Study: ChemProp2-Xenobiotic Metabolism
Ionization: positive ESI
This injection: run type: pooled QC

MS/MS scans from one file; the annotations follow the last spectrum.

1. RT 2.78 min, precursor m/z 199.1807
[55.0549,4],[72.0448,5] <C3H6NO+>,[74.0971,100] <C4H12N+>,[80.9488,2],[83.0860,5] <C6H11+>,[100.0761,30] <C5H10NO+>,[106.9926,2],[125.0026,5],
[146.9610,3],[199.1806,24] <C11H23N2O+ precursor>
2. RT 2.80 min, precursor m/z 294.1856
[58.0658,18] <C3H8N+>,[74.0971,100] <C4H12N+>,[191.0853,8] <C15H11+>,[203.0863,4],[205.1003,4],[216.0930,23],[219.1052,15] <C16H13N+•>,[231.1170,53] <C18H15+>,
[276.1758,24] <C20H22N+>,[294.1851,40] <C20H24NO+ precursor>
3. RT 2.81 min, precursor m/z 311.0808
[68.0501,11] <C4H6N+>,[92.0500,10] <C6H6N+>,[108.0448,52] <C6H6NO+>,[155.0689,8],[156.0115,81] <C6H6NO2S+>,[156.0769,100] <C6H10N3O2+>,[218.0231,12] <C6H8N3O4S+>,[230.0804,5],
[245.1033,21] <C12H13N4O2+>,[311.0808,72] <C12H15N4O4S+ precursor>

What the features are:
1 (199.1807): Ion C11H23N2O+, likely [M+H]+ of C11H22N2O; structure open. Class: Organic carbonic acids and derivatives.
Candidates for C11H22N2O [M+H]+, with the chance of each: 3-cyclohexyl-1,1-diethylurea, CCN(CC)C(=O)NC1CCCCC1, p=0.20 | not listed, p=0.80
2 (294.1856): Ion C20H24NO+, likely [M+H]+ of C20H23NO; structure open.
Candidates for C20H23NO [M+H]+, with the chance of each: E-10-Hydroxyamitriptyline, CN(C)CCC=C1c2ccccc2CC(O)c2ccccc21, p=0.41 | CN(C)CCCC1(O)C=c2ccccc2=Cc2ccccc21, p=0.11 | CN(C)CCCC1(O)c2ccccc2C=Cc2ccccc21, p=0.04 | not listed, p=0.44
3 (311.0808): C12H14N4O4S, seen as [M+H]+. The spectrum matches Sulfadimethoxine, COc1cc(NS(=O)(=O)c2ccc(N)cc2)nc(OC)n1 (MSI level 2). Alternative with the same formula: Sulfadoxine (COc1ncnc(NS(=O)(=O)c2ccc(N)cc2)c1OC).
